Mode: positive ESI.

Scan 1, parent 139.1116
139.112   85% "C9H15O+ precursor" | 121.101   18% | 121.065   12% | 113.964   3% | 111.117   2% | 111.080   11% "C7H11O+ (loss of C2H4)" | 111.044   3% | 109.065   3% | 103.054   2% | 97.065   100% "C6H9O+ (loss of C3H6)" | 95.085   47% "C7H11+ (loss of C2H4O)" | 95.049   15% "C6H7O+ (loss of C3H8)" | 93.070   34% "C7H9+ (loss of C2H6O)" | 91.054   6% "C7H7+ (loss of C2H8O)" | 83.086   4% | 83.049   16% "C5H7O+ (loss of C4H8)" | 81.070   13% "C6H9+ (loss of C3H6O)" | 79.054   22% "C6H7+ (loss of C3H8O)"
Assignment: Composition C9H15O+; not identified further. (p = 1.00). Retention 3.0 min.

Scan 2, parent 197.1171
197.117   7% "C11H17O3+ precursor" | 179.106   5% "C11H15O2+ (loss of H2O)" | 179.070   3% | 151.111   4% | 151.075   54% "C9H11O2+ (loss of C2H6O)" | 151.039   9% | 141.018   10% | 137.096   6% "C9H13O+ (loss of C2H4O2)" | 133.101   4% "C10H13+ (loss of CH2O2 + H2O)" | 133.065   6% "C9H9O+ (loss of C2H8O2)" | 123.080   100% | 109.101   3% | 109.065   5% "C7H9O+ (loss of C4H8O2)" | 105.070   23% "C8H9+ (loss of C3H8O3)" | 95.085   23% "C7H11+" | 95.049   3% | 81.070   4% | 79.054   7% "C6H7+"
Assignment: Composition C11H17O3+; not identified further. (p = 1.00). Retention 3.0 min.

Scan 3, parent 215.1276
197.132   68% | 187.111   24% | 182.109   22% | 173.133   26% | 173.096   39% | 171.117   22% | 169.101   25% | 159.116   26% | 159.080   31% | 157.101   68% | 151.075   71% "C9H11O2+ (loss of C2H8O2)" | 145.101   44% | 133.101   36% "C10H13+ (loss of CH6O4)" | 127.112   28% "C8H15O+ (loss of C3H4O3)" | 123.080   100% | 105.070   37% "C8H9+" | 95.086   29% "C7H11+" | 81.070   37% "C6H9+"
Assignment: Ion C11H19O4+, likely [M+H]+ of C11H18O4; structure open. (p = 0.90). Retention 3.0 min.

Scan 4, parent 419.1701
401.159   16% | 383.149   11% "C22H23O6+ (loss of 2 H2O)" | 330.110   100% "C18H18O6+•" | 315.086   93% "C17H15O6+" | 247.097   13% | 231.102   12% | 219.101   16% | 217.086   52% "C13H13O3+" | 205.086   50% "C12H13O3+" | 203.071   10% "C12H11O3+" | 190.062   19% "C11H10O3+•" | 187.076   14% "C12H11O2+" | 173.060   62% "C11H9O2+" | 167.070   78% "C9H11O3+" | 159.080   14% "C11H11O+" | 145.065   24% "C10H9O+" | 107.049   14% | 81.034   10%
Assignment: Tentative: syringaresinol (C22H26O8, [M+H]+), COc1cc(C2OCC3C(c4cc(OC)c(O)c(OC)c4)OCC23)cc(OC)c1O, or a close isomer. Retention 3.1 min.

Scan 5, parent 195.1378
195.137   49% "C12H19O2+ precursor" | 177.127   45% "C12H17O+ (loss of H2O)" | 167.107   17% "C10H15O2+ (loss of C2H4)" | 159.117   30% "C12H15+ (loss of 2 H2O)" | 151.075   26% "C9H11O2+ (loss of C3H8)" | 149.096   23% "C10H13O+ (loss of C2H6O)" | 137.096   100% "C9H13O+ (loss of C3H6O)" | 135.117   39% "C10H15+ (loss of C2H4O2)" | 135.080   27% | 131.085   17% "C10H11+ (loss of C2H8O2)" | 125.096   19% | 121.101   22% | 119.085   43% "C9H11+ (loss of C3H8O2)" | 109.065   20% "C7H9O+ (loss of C5H10O)" | 107.086   40% "C8H11+ (loss of C4H8O2)" | 99.044   59% "C5H7O2+ (loss of C7H12)" | 95.086   13% "C7H11+" | 93.070   22% "C7H9+"
Assignment: Composition C12H19O2+; not identified further. (p = 1.00). Retention 3.1 min.

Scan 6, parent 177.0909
177.091   100% "C11H13O2+ precursor" | 162.067   4% "C10H10O2+•" | 159.117   6% | 159.081   3% "C11H11O+ (loss of H2O)" | 149.096   4% "C10H13O+ (loss of CO)" | 149.060   4% "C9H9O2+ (loss of C2H4)" | 145.028   3% | 135.117   3% | 135.080   3% | 133.101   2% "C10H13+ (loss of CO2)" | 131.085   6% "C10H11+ (loss of CH2O2)" | 121.101   2% | 121.065   4% "C8H9O+ (loss of C3H4O)" | 119.085   3% "C9H11+ (loss of C2H2O2)" | 117.070   6% "C9H9+ (loss of C2H4O2)" | 107.085   4% "C8H11+ (loss of C3H2O2)" | 93.070   3% "C7H9+ (loss of C4H4O2)" | 91.054   4% "C7H7+ (loss of C4H6O2)"
Assignment: Composition C11H13O2+; not identified further. (p = 1.00). Retention 3.1 min.

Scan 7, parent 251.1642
251.164   100% "C15H23O3+ precursor" | 233.153   63% "C15H21O2+ (loss of H2O)" | 215.143   34% "C15H19O+ (loss of 2 H2O)" | 191.143   31% "C13H19O+ (loss of C2H4O2)" | 175.112   75% "C12H15O+ (loss of C3H8O2)" | 169.122   30% "C10H17O2+ (loss of C5H6O)" | 151.112   32% "C10H15O+" | 135.080   41% | 133.101   46% "C10H13+" | 125.096   78% | 123.080   67% | 111.080   39% "C7H11O+" | 109.065   49% "C7H9O+" | 107.085   32% "C8H11+" | 105.070   33% "C8H9+" | 99.044   62% "C5H7O2+" | 93.070   47% "C7H9+" | 85.065   37% "C5H9O+"
Assignment: Composition C15H23O3+; not identified further. (p = 1.00). Retention 3.1 min.

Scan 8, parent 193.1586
193.159   100% "C13H21O+ precursor" | 175.148   42% "C13H19+ (loss of H2O)" | 151.112   16% "C10H15O+ (loss of C3H6)" | 149.132   12% "C11H17+ (loss of C2H4O)" | 137.096   24% "C9H13O+ (loss of C4H8)" | 135.117   61% "C10H15+ (loss of C3H6O)" | 133.101   34% "C10H13+ (loss of C3H8O)" | 123.080   25% | 121.101   21% | 119.085   35% "C9H11+ (loss of C4H10O)" | 109.101   46% "C8H13+ (loss of C5H8O)" | 109.065   13% "C7H9O+ (loss of C6H12)" | 107.085   27% "C8H11+ (loss of C5H10O)" | 105.070   17% "C8H9+ (loss of C5H12O)" | 95.085   27% "C7H11+ (loss of C6H10O)" | 93.070   11% "C7H9+" | 83.049   17% "C5H7O+" | 81.070   13% "C6H9+"
Assignment: Composition C13H21O+; not identified further. (p = 1.00). Retention 3.1 min.

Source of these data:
Study organism: Homo sapiens
MS platform: Q Exactive
Setting: house
Material: surface swab
Extract: ethanol
Study: Homechem LCMS data
